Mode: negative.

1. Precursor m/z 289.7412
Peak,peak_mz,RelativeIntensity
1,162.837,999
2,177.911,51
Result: Unassigned. Observed at 18.8 min. CE 25.

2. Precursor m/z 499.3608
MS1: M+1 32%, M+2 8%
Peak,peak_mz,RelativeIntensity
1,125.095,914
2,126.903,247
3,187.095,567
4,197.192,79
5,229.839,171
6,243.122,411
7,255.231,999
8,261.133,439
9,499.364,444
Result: The ion is C28H51O7-. Estimated probability 1.00. Observed at 18.8 min. CE 25.
Fragment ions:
  m/z 125.095 C8H13O-
  m/z 187.095 C9H15O4-
  m/z 243.122 C12H19O5-
  m/z 255.231 C16H31O2-
  m/z 261.133 C12H21O6-
  m/z 499.364 C28H51O7- (precursor)

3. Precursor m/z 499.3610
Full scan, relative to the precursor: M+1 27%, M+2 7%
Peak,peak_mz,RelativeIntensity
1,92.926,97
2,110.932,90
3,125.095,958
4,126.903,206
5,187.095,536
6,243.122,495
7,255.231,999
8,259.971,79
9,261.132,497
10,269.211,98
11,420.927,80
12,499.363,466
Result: The ion is C28H51O7-. Estimated probability 1.00. Observed at 19.0 min. CE 25.
Fragment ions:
  m/z 125.095 C8H13O-
  m/z 187.095 C9H15O4-
  m/z 243.122 C12H19O5-
  m/z 255.231 C16H31O2-
  m/z 261.132 C12H21O6-
  m/z 269.211 C16H29O3-
  m/z 499.363 C28H51O7- (precursor)

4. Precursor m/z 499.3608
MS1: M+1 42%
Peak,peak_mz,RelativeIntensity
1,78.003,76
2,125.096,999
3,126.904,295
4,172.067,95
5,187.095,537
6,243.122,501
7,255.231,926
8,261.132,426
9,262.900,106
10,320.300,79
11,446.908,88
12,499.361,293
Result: The ion is C28H51O7-. Class: Glycerolipids. Estimated probability 1.00. Observed at 19.1 min. CE 25.
Fragment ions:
  m/z 125.096 C8H13O-
  m/z 187.095 C9H15O4-
  m/z 243.122 C12H19O5-
  m/z 255.231 C16H31O2-
  m/z 261.132 C12H21O6-
  m/z 499.361 C28H51O7- (precursor)

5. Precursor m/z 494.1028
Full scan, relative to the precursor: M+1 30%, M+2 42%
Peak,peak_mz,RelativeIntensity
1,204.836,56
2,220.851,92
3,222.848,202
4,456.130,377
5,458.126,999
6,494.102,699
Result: No annotation. Observed at 19.2 min. CE 25.

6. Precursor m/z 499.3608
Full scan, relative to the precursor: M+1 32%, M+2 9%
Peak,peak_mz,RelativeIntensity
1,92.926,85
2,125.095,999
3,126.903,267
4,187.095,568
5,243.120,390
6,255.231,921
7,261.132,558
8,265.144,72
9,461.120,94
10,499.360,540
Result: The ion is C28H51O7-. Estimated probability 1.00. Observed at 19.2 min. CE 25.
Fragment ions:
  m/z 125.095 C8H13O-
  m/z 187.095 C9H15O4-
  m/z 255.231 C16H31O2-
  m/z 261.132 C12H21O6-
  m/z 499.360 C28H51O7- (precursor)

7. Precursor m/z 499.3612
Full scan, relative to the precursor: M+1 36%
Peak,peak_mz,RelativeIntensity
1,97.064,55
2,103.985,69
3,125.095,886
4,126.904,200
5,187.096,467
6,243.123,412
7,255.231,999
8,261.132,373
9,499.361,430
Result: The ion is C28H51O7-. Estimated probability 1.00. Observed at 19.4 min. CE 25.
Fragment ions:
  m/z 125.095 C8H13O-
  m/z 187.096 C9H15O4-
  m/z 243.123 C12H19O5-
  m/z 255.231 C16H31O2-
  m/z 261.132 C12H21O6-
  m/z 499.361 C28H51O7- (precursor)

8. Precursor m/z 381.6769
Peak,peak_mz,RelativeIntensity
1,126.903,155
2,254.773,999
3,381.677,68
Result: No confident match or formula. Observed at 19.4 min. CE 25.

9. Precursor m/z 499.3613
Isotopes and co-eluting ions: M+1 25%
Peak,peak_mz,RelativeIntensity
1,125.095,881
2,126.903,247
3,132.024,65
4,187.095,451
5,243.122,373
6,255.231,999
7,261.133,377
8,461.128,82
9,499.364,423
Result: The ion is C28H51O7-. Estimated probability 1.00. Observed at 19.5 min. CE 25.
Fragment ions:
  m/z 125.095 C8H13O-
  m/z 187.095 C9H15O4-
  m/z 243.122 C12H19O5-
  m/z 255.231 C16H31O2-
  m/z 261.133 C12H21O6-
  m/z 499.364 C28H51O7- (precursor)

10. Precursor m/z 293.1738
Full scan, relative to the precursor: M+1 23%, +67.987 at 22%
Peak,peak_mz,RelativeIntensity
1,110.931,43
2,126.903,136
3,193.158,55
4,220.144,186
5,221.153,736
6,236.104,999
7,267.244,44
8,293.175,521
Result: C17H25O4-; most likely C17H26O4 as [M-H]-. No structure assigned. Estimated probability 0.97. Observed at 19.6 min. CE 25.
Fragment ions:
  m/z 193.158 C13H21O-
  m/z 221.153 C14H21O2- loss of C3H4O2
  m/z 236.104 C13H16O4-•
  m/z 293.175 C17H25O4- (precursor)
Possible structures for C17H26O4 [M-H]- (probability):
  CC(C)(C)C1=CC(O)(CCC(=O)O)C=C(C(C)(C)C)C1=O (36%)
  CCOC(=O)C1=CC(O)(C(C)(C)C)C(=O)C(C(C)(C)C)=C1 (4%)
  (3,5-ditert-butyl-4-hydroxyphenyl) 3-hydroxypropanoate, CC(C)(C)c1cc(OC(=O)CCO)cc(C(C)(C)C)c1O (4%)
  not listed (56%)

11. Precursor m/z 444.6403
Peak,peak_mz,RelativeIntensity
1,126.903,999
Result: No annotation. Observed at 19.6 min. CE 25.

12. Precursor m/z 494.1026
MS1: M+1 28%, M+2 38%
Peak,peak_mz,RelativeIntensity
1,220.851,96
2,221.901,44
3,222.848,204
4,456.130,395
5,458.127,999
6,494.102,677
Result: Not annotated. Observed at 19.6 min. CE 25.

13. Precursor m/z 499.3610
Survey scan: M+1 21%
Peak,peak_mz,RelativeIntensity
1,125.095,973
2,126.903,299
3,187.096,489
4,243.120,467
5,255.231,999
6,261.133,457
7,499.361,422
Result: The ion is C28H51O7-. Estimated probability 1.00. Observed at 20.0 min. CE 25.
Fragment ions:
  m/z 125.095 C8H13O-
  m/z 187.096 C9H15O4-
  m/z 255.231 C16H31O2-
  m/z 261.133 C12H21O6-
  m/z 499.361 C28H51O7- (precursor)

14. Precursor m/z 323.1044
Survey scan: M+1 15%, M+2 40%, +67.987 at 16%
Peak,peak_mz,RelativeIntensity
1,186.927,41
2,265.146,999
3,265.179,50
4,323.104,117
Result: Unknown. Observed at 20.1 min. CE 25.

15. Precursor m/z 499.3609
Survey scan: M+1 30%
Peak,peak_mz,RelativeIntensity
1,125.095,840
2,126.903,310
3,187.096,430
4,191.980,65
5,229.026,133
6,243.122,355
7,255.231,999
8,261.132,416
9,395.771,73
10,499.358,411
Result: The ion is C28H51O7-. Estimated probability 1.00. Observed at 20.2 min. CE 25.
Fragment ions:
  m/z 125.095 C8H13O-
  m/z 187.096 C9H15O4-
  m/z 243.122 C12H19O5-
  m/z 255.231 C16H31O2-
  m/z 261.132 C12H21O6-
  m/z 499.358 C28H51O7- (precursor)

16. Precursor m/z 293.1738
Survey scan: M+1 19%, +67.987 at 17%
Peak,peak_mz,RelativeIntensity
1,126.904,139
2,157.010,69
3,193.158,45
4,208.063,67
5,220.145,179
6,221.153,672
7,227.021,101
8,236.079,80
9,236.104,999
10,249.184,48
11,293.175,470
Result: C17H25O4-; most likely C17H26O4 as [M-H]-. No structure assigned. Estimated probability 0.96. Observed at 20.3 min. CE 25.
Fragment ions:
  m/z 193.158 C13H21O-
  m/z 220.145 C14H20O2-•
  m/z 221.153 C14H21O2- loss of C3H4O2
  m/z 236.104 C13H16O4-•
  m/z 249.184 C16H25O2- loss of CO2
  m/z 293.175 C17H25O4- (precursor)
Possible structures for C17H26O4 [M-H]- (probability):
  CC(C)(C)C1=CC(O)(CCC(=O)O)C=C(C(C)(C)C)C1=O (36%)
  CCOC(=O)C1=CC(O)(C(C)(C)C)C(=O)C(C(C)(C)C)=C1 (4%)
  (3,5-ditert-butyl-4-hydroxyphenyl) 3-hydroxypropanoate, CC(C)(C)c1cc(OC(=O)CCO)cc(C(C)(C)C)c1O (4%)
  not listed (56%)

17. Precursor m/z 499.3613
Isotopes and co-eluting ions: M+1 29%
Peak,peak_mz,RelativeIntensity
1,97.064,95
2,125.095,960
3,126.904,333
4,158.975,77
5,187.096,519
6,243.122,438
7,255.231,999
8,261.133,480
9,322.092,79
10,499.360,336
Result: The ion is C28H51O7-. Estimated probability 1.00. Observed at 20.3 min. CE 25.
Fragment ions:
  m/z 125.095 C8H13O-
  m/z 187.096 C9H15O4-
  m/z 243.122 C12H19O5-
  m/z 255.231 C16H31O2-
  m/z 261.133 C12H21O6-
  m/z 499.360 C28H51O7- (precursor)

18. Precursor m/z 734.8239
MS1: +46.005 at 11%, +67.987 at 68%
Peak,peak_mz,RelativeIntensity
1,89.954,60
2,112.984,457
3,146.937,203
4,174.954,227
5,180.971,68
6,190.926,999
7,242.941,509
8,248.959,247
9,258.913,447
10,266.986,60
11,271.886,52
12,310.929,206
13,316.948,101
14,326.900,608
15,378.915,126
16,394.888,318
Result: Not annotated. Observed at 20.6 min. CE 25.

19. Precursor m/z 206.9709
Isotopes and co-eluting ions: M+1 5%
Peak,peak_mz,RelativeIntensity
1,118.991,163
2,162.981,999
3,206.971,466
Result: Unknown. Observed at 21.3 min. CE 25.

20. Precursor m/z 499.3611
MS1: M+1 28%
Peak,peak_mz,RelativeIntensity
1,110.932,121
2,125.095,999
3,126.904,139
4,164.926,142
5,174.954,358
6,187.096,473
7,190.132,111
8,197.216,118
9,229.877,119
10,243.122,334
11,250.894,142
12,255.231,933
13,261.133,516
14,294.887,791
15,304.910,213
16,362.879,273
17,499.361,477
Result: Unassigned. Observed at 21.4 min. CE 25.

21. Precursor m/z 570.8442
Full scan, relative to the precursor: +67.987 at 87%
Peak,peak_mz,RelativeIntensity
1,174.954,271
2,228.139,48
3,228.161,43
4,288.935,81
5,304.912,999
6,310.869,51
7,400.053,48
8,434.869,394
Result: No annotation. Observed at 21.8 min. CE 25.

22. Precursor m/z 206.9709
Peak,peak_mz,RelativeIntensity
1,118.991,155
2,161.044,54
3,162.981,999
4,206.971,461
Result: Unknown. Observed at 22.0 min. CE 25.

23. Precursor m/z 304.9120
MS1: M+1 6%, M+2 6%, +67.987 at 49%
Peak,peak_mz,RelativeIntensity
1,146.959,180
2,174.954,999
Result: No confident match or formula. Observed at 22.3 min. CE 25.

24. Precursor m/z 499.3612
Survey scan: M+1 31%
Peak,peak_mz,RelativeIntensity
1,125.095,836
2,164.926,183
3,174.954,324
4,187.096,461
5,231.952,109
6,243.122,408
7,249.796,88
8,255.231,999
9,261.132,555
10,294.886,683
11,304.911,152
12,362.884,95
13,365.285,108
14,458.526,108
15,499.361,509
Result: The ion is C28H51O7-. Class: Glycerolipids. Estimated probability 1.00. Observed at 23.1 min. CE 25.
Fragment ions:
  m/z 125.095 C8H13O-
  m/z 187.096 C9H15O4-
  m/z 243.122 C12H19O5-
  m/z 255.231 C16H31O2-
  m/z 261.132 C12H21O6-
  m/z 499.361 C28H51O7- (precursor)

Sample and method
Organism: Mus musculus
Mass spectrometer: Thermo Q Exactive Plus Orbitrap
Method: negative mode, reversed phase C18
Genotype: wild type
Material: liver
Treatment: normal diet
Time: 16 weeks
This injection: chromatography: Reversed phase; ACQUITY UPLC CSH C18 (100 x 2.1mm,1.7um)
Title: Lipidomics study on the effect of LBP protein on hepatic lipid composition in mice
